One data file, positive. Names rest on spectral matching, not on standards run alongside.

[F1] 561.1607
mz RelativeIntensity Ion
311.053 0.05
313.070 0.17 C17H13O6+
353.065 0.06 C19H13O7+
355.081 0.06
371.075 0.07 C19H15O8+
381.096 0.08
397.092 0.22 C21H17O8+
399.107 0.29
401.123 0.04
407.104 0.08
415.102 1.00 C21H19O9+
561.160 0.12 precursor
C27H28O13, [M+H]+: CC1OC(c2c(O)cc3oc(-c4ccc(O)cc4)cc(=O)c3c2O)C(OC2OC(C)C(O)C(O)C2O)C(O)C1=O or an isomer (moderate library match). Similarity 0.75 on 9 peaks. RT = 355 s

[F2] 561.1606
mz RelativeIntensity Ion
283.060 0.03 C16H11O5+
313.070 0.17 C17H13O6+
353.067 0.03 C19H13O7+
355.082 0.06
369.097 0.04 C20H17O7+
371.076 0.08 C19H15O8+
381.097 0.07
397.091 0.22 C21H17O8+
399.107 0.25
407.106 0.08
415.102 1.00 C21H19O9+
561.160 0.11 precursor
[M+H]+ of C27H28O13; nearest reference CC1OC(c2c(O)cc3oc(-c4ccc(O)cc4)cc(=O)c3c2O)C(OC2OC(C)C(O)C(O)C2O)C(O)C1=O, or a close isomer. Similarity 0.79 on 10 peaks. RT = 357 s

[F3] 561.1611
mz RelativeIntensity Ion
311.055 0.03 C17H11O6+
313.070 0.14 C17H13O6+
353.065 0.06 C19H13O7+
355.082 0.08
371.077 0.07 C19H15O8+
381.096 0.06
397.092 0.22 C21H17O8+
398.100 0.03
399.107 0.30
407.104 0.08
415.102 1.00 C21H19O9+
561.162 0.13 precursor
[M+H]+ of C27H28O13; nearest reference CC1OC(c2c(O)cc3oc(-c4ccc(O)cc4)cc(=O)c3c2O)C(OC2OC(C)C(O)C(O)C2O)C(O)C1=O, or a close isomer. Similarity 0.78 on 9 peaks. RT = 358 s

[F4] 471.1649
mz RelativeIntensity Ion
235.060 0.08 C12H11O5+
277.071 0.12 C14H13O6+
279.049 0.04 C13H11O7+
297.076 0.23 C17H13O5+
323.055 0.29 C18H11O6+
379.081 0.26
397.092 1.00 C21H17O8+ (loss of C4H10O)
435.145 0.06 C25H23O7+ (loss of 2 H2O)
453.155 0.08 C25H25O8+ (loss of H2O)
471.165 0.31 precursor
Tentative composition C25H27O9+. Confidence 0.81. RT = 359 s

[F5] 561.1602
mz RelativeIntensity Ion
313.070 0.16 C17H13O6+
325.071 0.08
353.064 0.06 C19H13O7+
355.082 0.07
371.076 0.06 C19H15O8+
381.096 0.06
397.091 0.22 C21H17O8+
398.098 0.03
399.106 0.20
399.145 0.22
407.104 0.10
415.102 1.00 C21H19O9+
561.161 0.12 precursor
Level 3: C27H28O13 | [M+H]+ | CC1OC(c2c(O)cc3oc(-c4ccc(O)cc4)cc(=O)c3c2O)C(OC2OC(C)C(O)C(O)C2O)C(O)C1=O or isomer. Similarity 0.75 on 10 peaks. RT = 359 s

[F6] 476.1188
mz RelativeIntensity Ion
141.018 0.06 C6H5O4+
151.039 0.98 C8H7O3+
169.013 1.00 C7H5O5+
337.055 0.16 C15H13O9+
Level 4: C22H18O11 | [M+NH4]+. RT = 359 s

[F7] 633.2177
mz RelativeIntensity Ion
277.071 0.04
297.076 0.11 C17H13O5+
323.055 0.15 C18H11O6+
379.081 0.14 C21H15O7+
397.092 1.00 C21H17O8+
453.156 0.06 C25H25O8+
471.165 0.66 C25H27O9+
Ion C31H37O14+, likely [M+H]+ of C31H36O14; structure open. Confidence 0.86. RT = 360 s

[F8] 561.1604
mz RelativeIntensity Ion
283.061 0.04 C16H11O5+
311.055 0.04 C17H11O6+
313.070 0.17 C17H13O6+
325.071 0.04
353.066 0.05 C19H13O7+
355.081 0.07
371.076 0.11 C19H15O8+
381.097 0.07
397.091 0.22 C21H17O8+
398.099 0.03
399.102 0.30
399.146 0.09
407.105 0.09
415.102 1.00 C21H19O9+
561.160 0.12 precursor
Level 3: C27H28O13 | [M+H]+ | C1(OC2C(O)C(=O)C(C)OC2c2c(O)cc3oc(-c4ccc(O)cc4)cc(=O)c3c2O)OC(C)C(O)C(O)C1O or isomer. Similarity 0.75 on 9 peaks. RT = 360 s

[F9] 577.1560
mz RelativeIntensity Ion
313.071 0.09 C17H13O6+
343.082 0.04 C18H15O7+
369.097 0.06 C20H17O7+
371.076 0.08 C19H15O8+
379.082 0.04 C21H15O7+
397.092 0.16 C21H17O8+
413.086 0.04
415.102 1.00 C21H19O9+
431.097 0.22 C21H19O10+
577.151 0.04 precursor
Ion C27H29O14+, likely [M+H]+ of C27H28O14; structure open. Confidence 0.72. RT = 360 s

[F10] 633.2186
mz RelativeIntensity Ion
277.071 0.04 C14H13O6+
297.076 0.12 C17H13O5+
323.055 0.13 C18H11O6+
379.081 0.15 C21H15O7+
397.092 1.00 C21H17O8+
453.156 0.07 C25H25O8+
471.165 0.74 C25H27O9+
Ion C31H37O14+, likely [M+H]+ of C31H36O14; structure open. Confidence 0.86. RT = 360 s

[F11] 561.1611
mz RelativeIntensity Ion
313.070 0.09 C17H13O6+
355.081 0.06
371.076 0.05
381.097 0.06
397.092 0.17 C21H17O8+
399.106 0.27
407.105 0.15
415.102 1.00 C21H19O9+
480.134 0.06
561.160 0.20 precursor
Level 3: C27H28O13 | [M+H]+ | C1(C)OC(c2c(O)cc3oc(-c4ccc(O)cc4)cc(=O)c3c2O)C(OC2OC(C)C(O)C(O)C2O)C(O)C1=O or isomer. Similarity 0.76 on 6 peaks. RT = 361 s

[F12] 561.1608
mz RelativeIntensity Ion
311.055 0.04 C17H11O6+
313.071 0.15 C17H13O6+
353.066 0.06 C19H13O7+
355.078 0.07
369.097 0.03 C20H17O7+
371.076 0.09 C19H15O8+
381.096 0.08
397.092 0.24 C21H17O8+
399.107 0.31
407.105 0.13
415.102 1.00 C21H19O9+
561.162 0.10 precursor
Level 3: C27H28O13 | [M+H]+ | CC1OC(c2c(O)cc3oc(-c4ccc(O)cc4)cc(=O)c3c2O)C(OC2OC(C)C(O)C(O)C2O)C(O)C1=O or isomer. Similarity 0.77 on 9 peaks. RT = 365 s

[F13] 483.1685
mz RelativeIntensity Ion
91.055 0.07 C7H7+
105.034 0.30 C7H5O+
117.070 0.23 C9H9+
134.096 1.00 C9H12N+
224.107 0.42 C15H14NO+
232.073 0.75 C9H15NO4P+
385.191 0.44 C25H25N2O2+ (loss of H3PO4)
Ion C25H28N2O6P+, likely [M+H]+ of C25H27N2O6P; structure open. Class: Carboxylic acids and derivatives. Confidence 0.96. RT = 366 s.
Structure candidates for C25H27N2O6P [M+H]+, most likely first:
  O=C(NC(Cc1ccccc1)C(=O)NC(COP(=O)(O)O)Cc1ccccc1)c1ccccc1 (in silico) (23%)
  other (77%)

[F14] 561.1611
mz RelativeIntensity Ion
313.070 0.15 C17H13O6+
353.064 0.06 C19H13O7+
355.081 0.07
371.076 0.07 C19H15O8+
381.097 0.08
397.092 0.21 C21H17O8+
398.098 0.03
399.106 0.26
407.104 0.14
415.102 1.00 C21H19O9+
561.161 0.11 precursor
[M+H]+ of C27H28O13; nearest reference CC1OC(c2c(O)cc3oc(-c4ccc(O)cc4)cc(=O)c3c2O)C(OC2OC(C)C(O)C(O)C2O)C(O)C1=O, or a close isomer. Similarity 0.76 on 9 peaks. RT = 366 s

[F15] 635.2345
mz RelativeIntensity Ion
85.005 0.03
120.008 0.04
139.913 0.04
156.038 0.04
168.156 0.04
177.055 0.07 C10H9O3+
212.909 0.04
217.008 0.04
283.061 0.04
297.075 0.22 C17H13O5+
297.963 0.03
299.055 0.15 C16H11O6+
311.054 0.11 C17H11O6+
313.070 0.47 C17H13O6+
336.336 0.08
336.371 0.09
353.067 0.05 C19H13O7+
371.076 0.13 C19H15O8+
379.079 0.04
397.091 1.00 C21H17O8+
415.102 0.69 C21H19O9+
489.174 0.15 C25H29O10+
516.602 0.04
561.158 0.09 C27H29O13+ (loss of C4H10O)
635.230 0.09 precursor
Ion C31H39O14+, likely [M+H]+ of C31H38O14; structure open. Confidence 0.91. RT = 366 s

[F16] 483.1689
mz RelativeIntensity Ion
73.029 0.04 C3H5O2+
91.055 0.08 C7H7+
105.034 0.33 C7H5O+
117.070 0.20 C9H9+
134.096 1.00 C9H12N+
187.148 0.04 C14H19+
224.107 0.48 C15H14NO+
232.073 0.68 C9H15NO4P+
252.100 0.04
311.257 0.03
323.027 0.03
385.191 0.51 C25H25N2O2+ (loss of H3PO4)
Ion C25H28N2O6P+, likely [M+H]+ of C25H27N2O6P; structure open. Confidence 0.96. RT = 366 s.
Structure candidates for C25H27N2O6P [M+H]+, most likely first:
  O=C(NC(Cc1ccccc1)C(=O)NC(COP(=O)(O)O)Cc1ccccc1)c1ccccc1 (in silico) (23%)
  other (77%)

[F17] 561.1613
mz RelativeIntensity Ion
313.071 0.16 C17H13O6+
353.065 0.05 C19H13O7+
355.082 0.06
371.075 0.07 C19H15O8+
381.098 0.06
397.091 0.22 C21H17O8+
398.096 0.04
399.106 0.31
407.105 0.16
415.102 1.00 C21H19O9+
561.160 0.12 precursor
[M+H]+ of C27H28O13; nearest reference CC1OC(c2c(O)cc3oc(-c4ccc(O)cc4)cc(=O)c3c2O)C(OC2OC(C)C(O)C(O)C2O)C(O)C1=O, or a close isomer. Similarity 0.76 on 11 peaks. RT = 367 s

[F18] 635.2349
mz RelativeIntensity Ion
81.034 0.04
153.019 0.04
171.073 0.03
207.037 0.03
224.017 0.03
297.075 0.22 C17H13O5+
299.055 0.25 C16H11O6+
311.055 0.06 C17H11O6+
313.070 0.41 C17H13O6+
341.425 0.04
353.066 0.05 C19H13O7+
371.076 0.11 C19H15O8+
397.091 1.00 C21H17O8+
415.102 0.57 C21H19O9+
474.151 0.04
489.176 0.17 C25H29O10+
496.532 0.04
561.161 0.14 C27H29O13+ (loss of C4H10O)
631.688 0.04
635.228 0.09 precursor
Ion C31H39O14+, likely [M+H]+ of C31H38O14; structure open. Class: Flavonoids. Confidence 0.92. RT = 367 s

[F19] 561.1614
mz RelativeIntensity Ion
283.061 0.04 C16H11O5+
311.053 0.03
313.070 0.16 C17H13O6+
353.065 0.06 C19H13O7+
355.082 0.08
371.078 0.07 C19H15O8+
381.097 0.06
397.092 0.21 C21H17O8+
399.107 0.32
407.105 0.12
415.102 1.00 C21H19O9+
561.160 0.10 precursor
C27H28O13, [M+H]+: CC1OC(c2c(O)cc3oc(-c4ccc(O)cc4)cc(=O)c3c2O)C(OC2OC(C)C(O)C(O)C2O)C(O)C1=O or an isomer (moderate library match). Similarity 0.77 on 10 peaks. RT = 367 s

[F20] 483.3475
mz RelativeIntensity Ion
95.086 0.16 C7H11+
109.102 0.10 C8H13+
119.086 0.12 C9H11+
121.101 0.13 C9H13+
133.101 0.10 C10H13+
134.097 0.17
147.117 0.14 C11H15+
149.132 0.09 C11H17+
159.117 0.17 C12H15+
161.132 0.42 C12H17+
163.149 0.11 C12H19+
173.132 0.16 C13H17+
175.148 0.43 C13H19+
177.164 0.36 C13H21+
187.148 0.71 C14H19+
189.164 1.00 C14H21+
191.180 0.12 C14H23+
201.164 0.26 C15H21+
203.179 0.36 C15H23+
217.159 0.12 C15H21O+
232.073 0.09
235.169 0.24 C15H23O2+
247.169 0.16 C16H23O2+
249.185 0.12 C16H25O2+
261.184 0.14 C17H25O2+
405.315 0.15 C29H41O+ (loss of C2H6O3)
423.326 0.22 C29H43O2+ (loss of C2H4O2)
437.341 0.72 C30H45O2+ (loss of CH2O2)
Ion formula C31H47O4+; adduct and structure open. Confidence 1.00. RT = 367 s

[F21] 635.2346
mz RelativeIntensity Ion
232.829 0.04
271.061 0.04
283.060 0.04 C16H11O5+
297.076 0.07 C17H13O5+
299.055 0.20 C16H11O6+
309.953 0.03
311.056 0.08 C17H11O6+
313.070 0.42 C17H13O6+
342.988 0.03
353.066 0.05 C19H13O7+
371.076 0.10 C19H15O8+
379.081 0.07
397.091 1.00 C21H17O8+
415.102 0.60 C21H19O9+
473.167 0.03
489.174 0.12 C25H29O10+
561.163 0.11 C27H29O13+ (loss of C4H10O)
585.150 0.04
Ion C31H39O14+, likely [M+H]+ of C31H38O14; structure open. Confidence 0.93. RT = 368 s

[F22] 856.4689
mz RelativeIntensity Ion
161.133 0.10 C12H17+
163.148 0.11 C12H19+
175.148 0.25 C13H19+
177.164 0.30 C13H21+
187.148 0.32 C14H19+
189.164 0.24 C14H21+
191.179 0.08 C14H23+
201.164 0.15 C15H21+
203.180 0.41 C15H23+
217.159 0.06 C15H21O+
235.169 0.34 C15H23O2+
247.170 0.14 C16H23O2+
249.185 0.12 C16H25O2+
251.162 0.07
261.184 0.19 C17H25O2+
263.200 0.11 C17H27O2+
377.319 0.11 C28H41+
395.331 0.08 C28H43O+
405.317 0.16 C29H41O+
421.315 0.09 C22H45O7+
423.327 0.40 C29H43O2+
437.341 1.00 C30H45O2+
439.359 0.27 C30H47O2+
441.337 0.10 C29H45O3+
455.349 0.10
465.333 0.08
483.348 0.50 C31H47O4+
674.017 0.07
Ion C43H70NO16+, likely [M+NH4]+ of C43H66O16; structure open. Confidence 0.99. RT = 369 s

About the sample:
Sample origin: Ctenodon viscidulus
Mass spectrometer: Orbitrap Fusion
Sample: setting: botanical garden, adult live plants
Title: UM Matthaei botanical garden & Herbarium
